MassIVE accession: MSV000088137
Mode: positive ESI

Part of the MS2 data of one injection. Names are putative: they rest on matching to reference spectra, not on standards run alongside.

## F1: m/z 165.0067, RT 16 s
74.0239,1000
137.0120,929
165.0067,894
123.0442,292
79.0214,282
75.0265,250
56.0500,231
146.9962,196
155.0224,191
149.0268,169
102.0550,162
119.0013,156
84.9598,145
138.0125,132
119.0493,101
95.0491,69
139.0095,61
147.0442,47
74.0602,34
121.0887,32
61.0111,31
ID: Composition C5H6KN2O2+; not identified further. May be an in-source fragment. Estimated probability 0.98.
Peaks:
- 56.0500 C3H6N+
- 74.0239 C2H4NO2+ (C3H2KN lost)
- 119.0013 C4H4KN2+ (CH2O2 lost)
- 137.0120 C4H6KN2O+ (CO lost)
- 146.9962 C5H4KN2O+ (H2O lost)
- 165.0067 C5H6KN2O2+ (precursor)

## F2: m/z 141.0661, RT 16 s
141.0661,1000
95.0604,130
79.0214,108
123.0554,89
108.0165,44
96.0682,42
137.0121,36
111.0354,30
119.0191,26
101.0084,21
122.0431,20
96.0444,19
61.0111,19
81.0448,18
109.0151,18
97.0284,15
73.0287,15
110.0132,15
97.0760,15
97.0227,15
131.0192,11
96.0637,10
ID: Ion C6H9N2O2+, likely [M+H]+ of C6H8N2O2; structure open. Estimated probability 0.96.
Peaks:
- 73.0287 C3H5O2+ (C3H4N2 lost)
- 81.0448 C4H5N2+ (C2H4O2 lost)
- 95.0604 C5H7N2+ (CH2O2 lost)
- 96.0444 C5H6NO+ (CH3NO lost)
- 97.0284 C5H5O2+ (CH4N2 lost)
- 97.0760 C5H9N2+ (CO2 lost)
- 109.0151 C5H3NO2+•
- 123.0554 C6H7N2O+ (H2O lost)
- 141.0661 C6H9N2O2+ (precursor)

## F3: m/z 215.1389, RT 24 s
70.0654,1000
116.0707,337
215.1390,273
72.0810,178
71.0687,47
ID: C10H18N2O3, seen as [M+H]+. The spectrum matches H-Pro-Val-OH, CC(C)C(NC(=O)C1CCCN1)C(=O)O (MSI level 2).
Peaks:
- 70.0654 C4H8N+ pyrrolinium (proline/pyrrolidine immonium)
- 72.0810 C4H10N+ valine immonium
- 116.0707 C5H10NO2+ (C5H9NO lost)
- 215.1390 C10H19N2O3+ (precursor)

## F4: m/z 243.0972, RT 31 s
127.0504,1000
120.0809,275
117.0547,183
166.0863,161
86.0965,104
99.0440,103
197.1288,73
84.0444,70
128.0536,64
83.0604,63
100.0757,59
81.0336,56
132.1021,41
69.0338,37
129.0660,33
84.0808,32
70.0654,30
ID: Ion C10H15N2O5+, likely [M+H]+ of C10H14N2O5; structure open. Estimated probability 0.79.
Structure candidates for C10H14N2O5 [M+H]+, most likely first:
- Thymidine, Cc1cn(C2CC(O)C(CO)O2)c(=O)[nH]c1=O, p=20%
- 5-Methyl-3-deoxyuridine, Cc1cn(C2OC(CO)CC2O)c(=O)[nH]c1=O, p=3%
- something else, p=77%
Peaks:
- 81.0336 C5H5O+
- 83.0604 C4H7N2+
- 84.0444 C4H6NO+
- 86.0965 C5H12N+
- 99.0440 C5H7O2+
- 100.0757 C5H10NO+
- 117.0547 C5H9O3+
- 120.0809 C8H10N+
- 127.0504 C5H7N2O2+
- 166.0863 C9H12NO2+ (CH3NO3 lost)

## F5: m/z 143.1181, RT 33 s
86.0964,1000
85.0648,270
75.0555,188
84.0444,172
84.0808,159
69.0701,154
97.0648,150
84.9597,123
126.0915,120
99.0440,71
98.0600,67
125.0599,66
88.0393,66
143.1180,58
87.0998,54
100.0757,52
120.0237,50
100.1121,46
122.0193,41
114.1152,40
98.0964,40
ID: Composition C7H15N2O+; not identified further. Estimated probability 0.94.
Peaks:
- 69.0701 C5H9+ (C2H6N2O lost)
- 75.0555 C2H7N2O+ (C5H8 lost)
- 84.0444 C4H6NO+ (C3H9N lost)
- 84.0808 C5H10N+ (C2H5NO lost)
- 85.0648 C5H9O+ (C2H6N2 lost)
- 86.0964 C5H12N+ (C2H3NO lost)
- 97.0648 C6H9O+ (CH6N2 lost)
- 98.0600 C5H8NO+ (C2H7N lost)
- 100.0757 C5H10NO+ (C2H5N lost)
- 100.1121 C6H14N+ (HNCO lost)
- 126.0915 C7H12NO+ (NH3 lost)
- 143.1180 C7H15N2O+ (precursor)

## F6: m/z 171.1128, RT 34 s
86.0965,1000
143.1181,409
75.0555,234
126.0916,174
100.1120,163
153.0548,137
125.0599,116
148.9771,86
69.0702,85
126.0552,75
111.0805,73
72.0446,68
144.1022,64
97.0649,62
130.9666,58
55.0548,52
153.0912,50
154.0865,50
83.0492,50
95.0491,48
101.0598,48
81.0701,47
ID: Composition C8H15N2O2+; not identified further. Estimated probability 1.00.
Peaks:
- 55.0548 C4H7+
- 69.0702 C5H9+
- 72.0446 C3H6NO+ (C5H9NO lost)
- 75.0555 C2H7N2O+ (C6H8O lost)
- 81.0701 C6H9+ (C2H6N2O2 lost)
- 83.0492 C5H7O+ (C3H8N2O lost)
- 86.0965 C5H12N+ (C3H3NO2 lost)
- 95.0491 C6H7O+ (C2H8N2O lost)
- 97.0649 C6H9O+ (C2H6N2O lost)
- 100.1120 C6H14N+ (C2HNO2 lost)
- 101.0598 C5H9O2+ (C3H6N2 lost)
- 111.0805 C7H11O+ (CH4N2O lost)
- 125.0599 C7H9O2+ (CH6N2 lost)
- 126.0552 C6H8NO2+ (C2H7N lost)
- 126.0916 C7H12NO+ (CH3NO lost)
- 143.1181 C7H15N2O+ (CO lost)
- 144.1022 C7H14NO2+ (HCN lost)
- 154.0865 C8H12NO2+ (NH3 lost)

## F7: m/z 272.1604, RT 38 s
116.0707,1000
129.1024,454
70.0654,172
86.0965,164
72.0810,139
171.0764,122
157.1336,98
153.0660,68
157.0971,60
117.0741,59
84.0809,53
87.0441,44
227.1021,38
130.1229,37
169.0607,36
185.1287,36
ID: Level 3: related to the [M+H]+ ion of Valylproline, CC(C)C(N)C(=O)N1CCCC1C(=O)O, with +C2H3NO (+57.0215 Da). That gives C12H21N3O4 ([M+H]+). The formula is firmer than the structure.
Peaks:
- 70.0654 C4H8N+
- 72.0810 C4H10N+
- 84.0809 C5H10N+
- 86.0965 C5H12N+
- 116.0707 C5H10NO2+
- 129.1024 C6H13N2O+
- 169.0607 C7H9N2O3+
- 227.1021 C10H15N2O4+ (C2H7N lost)

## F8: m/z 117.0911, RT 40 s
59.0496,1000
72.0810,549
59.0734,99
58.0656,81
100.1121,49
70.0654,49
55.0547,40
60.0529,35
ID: Composition C6H13O2+; not identified further. Estimated probability 1.00.
Peaks:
- 55.0547 C4H7+ (C2H6O2 lost)
- 59.0496 C3H7O+ (C3H6O lost)

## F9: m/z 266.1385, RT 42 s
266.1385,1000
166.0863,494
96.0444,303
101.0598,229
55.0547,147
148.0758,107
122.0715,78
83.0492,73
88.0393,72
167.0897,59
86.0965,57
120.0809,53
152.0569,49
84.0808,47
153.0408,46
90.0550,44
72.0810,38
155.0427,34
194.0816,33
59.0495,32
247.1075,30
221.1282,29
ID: Ion formula probably C14H20NO4+. Estimated probability 0.83.
Peaks:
- 55.0547 C4H7+
- 59.0495 C3H7O+
- 72.0810 C4H10N+
- 83.0492 C5H7O+
- 84.0808 C5H10N+
- 86.0965 C5H12N+
- 88.0393 C3H6NO2+
- 90.0550 C3H8NO2+
- 96.0444 C5H6NO+
- 101.0598 C5H9O2+
- 120.0809 C8H10N+
- 148.0758 C9H10NO+
- 166.0863 C9H12NO2+
- 194.0816 C10H12NO3+ (C4H8O lost)
- 266.1385 C14H20NO4+ (precursor)

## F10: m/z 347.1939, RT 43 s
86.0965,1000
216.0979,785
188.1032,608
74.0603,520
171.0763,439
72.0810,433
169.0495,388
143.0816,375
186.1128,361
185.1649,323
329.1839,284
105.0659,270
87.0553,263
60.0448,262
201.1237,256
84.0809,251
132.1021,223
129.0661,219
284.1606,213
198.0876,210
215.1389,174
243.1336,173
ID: Ion C14H27N4O6+, likely [M+H]+ of C14H26N4O6; structure open. Estimated probability 0.98.
Structure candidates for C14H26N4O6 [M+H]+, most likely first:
- Asn-Thr-Leu, CC(C)CC(NC(=O)C(NC(=O)C(N)CC(N)=O)C(C)O)C(=O)O, p=13%
- Asn-Thr-Ile, CCC(C)C(NC(=O)C(NC(=O)C(N)CC(N)=O)C(C)O)C(=O)O, p=6%
- something else, p=81%
Peaks:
- 60.0448 C2H6NO+
- 72.0810 C4H10N+
- 74.0603 C3H8NO+
- 84.0809 C5H10N+
- 86.0965 C5H12N+
- 87.0553 C3H7N2O+
- 105.0659 C3H9N2O2+
- 129.0661 C5H9N2O2+
- 132.1021 C6H14NO2+
- 143.0816 C6H11N2O2+
- 169.0495 C8H9O4+
- 171.0763 C7H11N2O3+
- 185.1649 C10H21N2O+
- 186.1128 C9H16NO3+
- 188.1032 C7H14N3O3+
- 198.0876 C8H12N3O3+
- 201.1237 C9H17N2O3+
- 215.1389 C10H19N2O3+
- 216.0979 C8H14N3O4+
- 243.1336 C11H19N2O4+
- 284.1606 C13H22N3O4+ (CH5NO2 lost)

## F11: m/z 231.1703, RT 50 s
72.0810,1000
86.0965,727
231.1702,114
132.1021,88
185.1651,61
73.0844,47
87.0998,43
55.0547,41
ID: Composition C11H23N2O3+; not identified further. Likely class: Carboxylic acids and derivatives. Estimated probability 1.00.
Peaks:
- 55.0547 C4H7+
- 72.0810 C4H10N+
- 86.0965 C5H12N+
- 132.1021 C6H14NO2+ (C5H9NO lost)
- 185.1651 C10H21N2O+ (CH2O2 lost)
- 231.1702 C11H23N2O3+ (precursor)

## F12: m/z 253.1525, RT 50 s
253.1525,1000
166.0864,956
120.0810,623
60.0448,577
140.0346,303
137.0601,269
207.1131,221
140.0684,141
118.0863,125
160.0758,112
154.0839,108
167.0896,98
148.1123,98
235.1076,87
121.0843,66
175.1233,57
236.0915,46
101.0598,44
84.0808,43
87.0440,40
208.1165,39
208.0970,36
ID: Ion C11H22N2NaO3+, likely [M+Na]+ of C11H22N2O3; structure open. Estimated probability 0.96.
Structure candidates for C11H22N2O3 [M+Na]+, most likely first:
- ValylIsoleucine, CCC(C)C(NC(=O)C(N)C(C)C)C(=O)O, p=5%
- Valylleucine, CC(C)CC(NC(=O)C(N)C(C)C)C(=O)O, p=4%
- H-Ile-Val-OH, CCC(C)C(N)C(=O)NC(C(=O)O)C(C)C, p=3%
- Leucylvaline, CC(C)CC(N)C(=O)NC(C(=O)O)C(C)C, p=3%
- something else, p=85%
Peaks:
- 60.0448 C2H6NO+
- 84.0808 C5H10N+
- 87.0440 C4H7O2+
- 101.0598 C5H9O2+
- 118.0863 C5H12NO2+
- 120.0810 C8H10N+
- 137.0601 C8H9O2+
- 140.0684 C5H11NNaO2+
- 148.1123 C10H14N+
- 154.0839 C6H13NNaO2+ (C5H9NO lost)
- 166.0864 C9H12NO2+ (C2H10NNaO lost)
- 175.1233 C11H15N2+ (H7NaO3 lost)
- 253.1525 C11H22N2NaO3+ (precursor)

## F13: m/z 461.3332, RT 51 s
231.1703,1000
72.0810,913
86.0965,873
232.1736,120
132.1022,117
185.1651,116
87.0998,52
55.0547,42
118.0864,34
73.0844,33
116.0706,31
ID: Composition C22H45N4O6+; not identified further. Estimated probability 0.98.
Peaks:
- 55.0547 C4H7+
- 72.0810 C4H10N+
- 86.0965 C5H12N+
- 132.1022 C6H14NO2+
- 185.1651 C10H21N2O+
- 231.1703 C11H23N2O3+

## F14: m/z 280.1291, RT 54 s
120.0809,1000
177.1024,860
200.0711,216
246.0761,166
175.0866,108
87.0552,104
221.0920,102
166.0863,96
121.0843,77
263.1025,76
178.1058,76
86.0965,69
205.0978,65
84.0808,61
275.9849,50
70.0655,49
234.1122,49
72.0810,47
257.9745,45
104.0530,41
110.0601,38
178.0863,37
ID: Ion C13H18N3O4+, likely [M+H]+ of C13H17N3O4; structure open. Estimated probability 0.97.
Structure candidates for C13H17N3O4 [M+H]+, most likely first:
- asparaginyl-phenylalanine, NC(=O)CC(N)C(=O)NC(Cc1ccccc1)C(=O)O, p=12%
- Gly-Phe-Gly, NCC(=O)NC(Cc1ccccc1)C(=O)NCC(=O)O, p=5%
- something else, p=83%
Peaks:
- 70.0655 C4H8N+
- 72.0810 C4H10N+
- 84.0808 C5H10N+
- 86.0965 C5H12N+
- 87.0552 C3H7N2O+
- 120.0809 C8H10N+
- 166.0863 C9H12NO2+
- 175.0866 C10H11N2O+
- 177.1024 C10H13N2O+
- 200.0711 C12H10NO2+ (CH8N2O2 lost)
- 205.0978 C11H13N2O2+ (C2H5NO2 lost)
- 221.0920 C11H13N2O3+ (C2H5NO lost)
- 263.1025 C13H15N2O4+ (NH3 lost)

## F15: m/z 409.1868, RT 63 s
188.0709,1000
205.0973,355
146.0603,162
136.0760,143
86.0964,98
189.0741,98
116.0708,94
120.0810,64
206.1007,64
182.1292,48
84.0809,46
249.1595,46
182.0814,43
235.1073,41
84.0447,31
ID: Composition C22H25N4O4+; not identified further. Estimated probability 0.98.
Structure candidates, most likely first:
- Tryptophan, NC(Cc1c[nH]c2ccccc12)C(=O)O as [2M+H]+, p=30%
- NCC(=O)NC(Cc1ccccc1)C(=O)NC(Cc1c[nH]c2ccccc12)C(=O)O as [M+H]+, p=8%
- something else, p=62%
Peaks:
- 84.0809 C5H10N+
- 86.0964 C5H12N+
- 116.0708 C5H10NO2+
- 120.0810 C8H10N+
- 136.0760 C8H10NO+
- 146.0603 C9H8NO+
- 182.0814 C9H12NO3+
- 182.1292 C9H16N3O+
- 188.0709 C11H10NO2+
- 205.0973 C11H13N2O2+
- 235.1073 C12H15N2O3+
- 249.1595 C14H21N2O2+

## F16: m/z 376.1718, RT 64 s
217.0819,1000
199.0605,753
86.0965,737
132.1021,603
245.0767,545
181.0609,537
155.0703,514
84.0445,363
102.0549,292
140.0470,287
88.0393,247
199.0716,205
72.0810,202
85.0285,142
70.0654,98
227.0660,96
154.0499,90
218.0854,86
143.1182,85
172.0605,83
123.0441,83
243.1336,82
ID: Ion C15H26N3O8+, likely [M+H]+ of C15H25N3O8; structure open. Estimated probability 0.98.
Peaks:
- 70.0654 C4H8N+
- 72.0810 C4H10N+
- 84.0445 C4H6NO+
- 85.0285 C4H5O2+
- 86.0965 C5H12N+
- 88.0393 C3H6NO2+
- 102.0549 C4H8NO2+
- 123.0441 C7H7O2+
- 132.1021 C6H14NO2+
- 140.0470 C7H8O3+•
- 143.1182 C7H15N2O+
- 154.0499 C7H8NO3+
- 155.0703 C8H11O3+
- 172.0605 C7H10NO4+
- 181.0609 C8H9N2O3+
- 199.0605 C9H11O5+
- 199.0716 C8H11N2O4+
- 217.0819 C8H13N2O5+
- 227.0660 C9H11N2O5+
- 243.1336 C11H19N2O4+
- 245.0767 C9H13N2O6+

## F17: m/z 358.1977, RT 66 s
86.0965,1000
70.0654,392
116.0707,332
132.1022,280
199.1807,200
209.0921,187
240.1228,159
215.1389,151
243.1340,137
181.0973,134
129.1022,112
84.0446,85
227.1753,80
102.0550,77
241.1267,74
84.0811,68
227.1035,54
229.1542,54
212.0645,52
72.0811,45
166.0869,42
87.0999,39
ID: Ion C16H28N3O6+, likely [M+H]+ of C16H27N3O6; structure open. Estimated probability 0.96.
Structure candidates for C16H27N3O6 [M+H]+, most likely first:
- Pro-Glu-Ile, CCC(C)C(NC(=O)C(CCC(=O)O)NC(=O)C1CCCN1)C(=O)O, p=12%
- Glu-Ile-Pro, CCC(C)C(NC(=O)C(N)CCC(=O)O)C(=O)N1CCCC1C(=O)O, p=3%
- something else, p=85%
Peaks:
- 70.0654 C4H8N+
- 72.0811 C4H10N+
- 84.0446 C4H6NO+
- 84.0811 C5H10N+
- 86.0965 C5H12N+
- 102.0550 C4H8NO2+
- 116.0707 C5H10NO2+
- 129.1022 C6H13N2O+
- 132.1022 C6H14NO2+
- 166.0869 C9H12NO2+
- 181.0973 C9H13N2O2+
- 199.1807 C11H23N2O+
- 209.0921 C10H13N2O3+
- 215.1389 C10H19N2O3+
- 227.1035 C10H15N2O4+
- 227.1753 C12H23N2O2+
- 229.1542 C11H21N2O3+
- 240.1228 C12H18NO4+
- 243.1340 C11H19N2O4+

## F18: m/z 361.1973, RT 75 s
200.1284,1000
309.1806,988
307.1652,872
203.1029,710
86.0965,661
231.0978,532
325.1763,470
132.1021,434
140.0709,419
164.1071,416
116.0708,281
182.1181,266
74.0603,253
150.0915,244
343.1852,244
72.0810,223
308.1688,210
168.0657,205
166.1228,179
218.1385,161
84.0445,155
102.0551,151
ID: Ion C16H29N2O7+, likely [M+H]+ of C16H28N2O7; structure open. Estimated probability 0.80.
Peaks:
- 72.0810 C4H10N+
- 74.0603 C3H8NO+
- 84.0445 C4H6NO+
- 86.0965 C5H12N+
- 102.0551 C4H8NO2+
- 116.0708 C5H10NO2+
- 132.1021 C6H14NO2+
- 140.0709 C7H10NO2+
- 150.0915 C9H12NO+
- 164.1071 C10H14NO+
- 166.1228 C10H16NO+
- 168.0657 C8H10NO3+
- 182.1181 C10H16NO2+
- 200.1284 C10H18NO3+
- 203.1029 C8H15N2O4+
- 218.1385 C10H20NO4+
- 231.0978 C9H15N2O5+
- 307.1652 C16H23N2O4+ (3 H2O lost)
- 325.1763 C16H25N2O5+ (2 H2O lost)

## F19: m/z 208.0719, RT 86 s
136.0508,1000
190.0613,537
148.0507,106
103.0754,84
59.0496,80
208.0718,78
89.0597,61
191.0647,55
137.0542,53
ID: Ion C9H10N3O3+, likely [M+H]+ of C9H9N3O3; structure open. Estimated probability 0.95.
Structure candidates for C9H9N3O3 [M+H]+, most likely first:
- triazolopropionic acid, O=C(O)CCn1nc2ccccn2c1=O, p=45%
- something else, p=55%
Peaks:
- 59.0496 C3H7O+
- 136.0508 C6H6N3O+ (C3H4O2 lost)
- 148.0507 C7H6N3O+ (C2H4O2 lost)
- 190.0613 C9H8N3O2+ (H2O lost)
- 208.0718 C9H10N3O3+ (precursor)

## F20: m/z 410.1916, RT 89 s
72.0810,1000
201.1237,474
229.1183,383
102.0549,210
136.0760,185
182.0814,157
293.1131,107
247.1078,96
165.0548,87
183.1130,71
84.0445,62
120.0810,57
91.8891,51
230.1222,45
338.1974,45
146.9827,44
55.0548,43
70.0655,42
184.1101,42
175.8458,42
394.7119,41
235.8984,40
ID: Ion C19H28N3O7+, likely [M+H]+ of C19H27N3O7; structure open. Estimated probability 0.98.
Structure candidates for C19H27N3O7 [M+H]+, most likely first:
- Val-Glu-Tyr, CC(C)C(N)C(=O)NC(CCC(=O)O)C(=O)NC(Cc1ccc(O)cc1)C(=O)O, p=44%
- Glu-Val-Tyr, CC(C)C(NC(=O)C(N)CCC(=O)O)C(=O)NC(Cc1ccc(O)cc1)C(=O)O, p=5%
- something else, p=51%
Peaks:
- 55.0548 C4H7+
- 70.0655 C4H8N+
- 72.0810 C4H10N+
- 84.0445 C4H6NO+
- 102.0549 C4H8NO2+
- 120.0810 C8H10N+
- 136.0760 C8H10NO+
- 165.0548 C9H9O3+
- 182.0814 C9H12NO3+
- 183.1130 C9H15N2O2+
- 201.1237 C9H17N2O3+
- 229.1183 C10H17N2O4+
- 247.1078 C13H15N2O3+
- 293.1131 C14H17N2O5+
- 338.1974 C18H28NO5+ (CN2O2 lost)

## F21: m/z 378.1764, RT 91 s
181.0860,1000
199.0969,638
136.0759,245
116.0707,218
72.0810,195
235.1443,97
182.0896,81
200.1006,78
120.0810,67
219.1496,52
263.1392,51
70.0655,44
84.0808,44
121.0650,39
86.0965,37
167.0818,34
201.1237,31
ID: Composition C16H28NO9+; not identified further. Estimated probability 0.99.
Peaks:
- 181.0860 C10H13O3+
- 199.0969 C10H15O4+

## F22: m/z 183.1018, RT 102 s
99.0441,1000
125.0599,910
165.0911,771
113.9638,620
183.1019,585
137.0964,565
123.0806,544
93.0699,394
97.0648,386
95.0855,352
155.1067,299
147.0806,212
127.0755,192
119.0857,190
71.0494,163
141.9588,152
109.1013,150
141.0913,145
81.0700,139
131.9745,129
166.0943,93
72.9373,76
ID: Composition C10H15O3+; not identified further. Estimated probability 1.00.
Peaks:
- 71.0494 C4H7O+
- 81.0700 C6H9+
- 93.0699 C7H9+ (C3H6O3 lost)
- 95.0855 C7H11+ (C3H4O3 lost)
- 97.0648 C6H9O+ (C4H6O2 lost)
- 99.0441 C5H7O2+ (C5H8O lost)
- 109.1013 C8H13+ (C2H2O3 lost)
- 119.0857 C9H11+ (CH2O2 + H2O lost)
- 123.0806 C8H11O+ (C2H4O2 lost)
- 125.0599 C7H9O2+ (C3H6O lost)
- 127.0755 C7H11O2+ (C3H4O lost)
- 137.0964 C9H13O+ (CH2O2 lost)
- 141.0913 C8H13O2+ (C2H2O lost)
- 147.0806 C10H11O+ (2 H2O lost)
- 155.1067 C9H15O2+ (CO lost)
- 165.0911 C10H13O2+ (H2O lost)
- 183.1019 C10H15O3+ (precursor)

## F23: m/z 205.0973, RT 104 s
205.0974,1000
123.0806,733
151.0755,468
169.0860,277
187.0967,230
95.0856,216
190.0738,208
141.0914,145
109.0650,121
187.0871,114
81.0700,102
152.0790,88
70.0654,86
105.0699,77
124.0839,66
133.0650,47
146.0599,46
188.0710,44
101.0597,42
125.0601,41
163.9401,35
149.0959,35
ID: Composition C11H13N2O2+; not identified further. Estimated probability 0.99.
Peaks:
- 70.0654 C4H8N+
- 81.0700 C6H9+
- 95.0856 C7H11+
- 101.0597 C5H9O2+
- 105.0699 C8H9+
- 109.0650 C7H9O+ (C4H4N2O lost)
- 123.0806 C8H11O+ (C3H2N2O lost)
- 125.0601 C7H9O2+ (C4H4N2 lost)
- 133.0650 C9H9O+ (C2H4N2O lost)
- 146.0599 C9H8NO+ (C2H5NO lost)
- 149.0959 C10H13O+ (CN2O lost)
- 151.0755 C9H11O2+ (C2H2N2 lost)
- 187.0871 C11H11N2O+ (H2O lost)
- 188.0710 C11H10NO2+ (NH3 lost)
- 190.0738 C10H10N2O2+•
- 205.0974 C11H13N2O2+ (precursor)

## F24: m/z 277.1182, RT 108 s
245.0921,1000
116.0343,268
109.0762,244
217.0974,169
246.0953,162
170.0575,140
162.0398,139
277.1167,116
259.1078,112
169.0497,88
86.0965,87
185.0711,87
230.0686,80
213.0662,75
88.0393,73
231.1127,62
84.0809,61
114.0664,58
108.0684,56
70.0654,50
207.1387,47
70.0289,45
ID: Ion C14H17N2O4+, likely [M+H]+ of C14H16N2O4; structure open. Estimated probability 0.97.
Peaks:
- 70.0289 C3H4NO+
- 70.0654 C4H8N+
- 84.0809 C5H10N+
- 86.0965 C5H12N+
- 88.0393 C3H6NO2+
- 109.0762 C6H9N2+
- 116.0343 C4H6NO3+
- 169.0497 C8H9O4+
- 170.0575 C8H10O4+•
- 185.0711 C11H9N2O+ (C3H8O3 lost)
- 213.0662 C12H9N2O2+ (C2H8O2 lost)
- 217.0974 C12H13N2O2+ (C2H4O2 lost)
- 231.1127 C13H15N2O2+ (CH2O2 lost)
- 245.0921 C13H13N2O3+ (CH4O lost)
- 259.1078 C14H15N2O3+ (H2O lost)
- 277.1167 C14H17N2O4+ (precursor)

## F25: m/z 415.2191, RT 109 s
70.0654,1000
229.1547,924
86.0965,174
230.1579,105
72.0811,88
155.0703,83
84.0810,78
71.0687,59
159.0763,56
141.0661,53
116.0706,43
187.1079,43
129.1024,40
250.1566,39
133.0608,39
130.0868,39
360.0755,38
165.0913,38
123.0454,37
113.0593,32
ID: Ion C18H31N4O7+, likely [M+H]+ of C18H30N4O7; structure open. Estimated probability 0.98.
Peaks:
- 70.0654 C4H8N+
- 72.0811 C4H10N+
- 84.0810 C5H10N+
- 86.0965 C5H12N+
- 116.0706 C5H10NO2+
- 141.0661 C6H9N2O2+
- 155.0703 C8H11O3+
- 159.0763 C6H11N2O3+
- 187.1079 C8H15N2O3+
- 229.1547 C11H21N2O3+
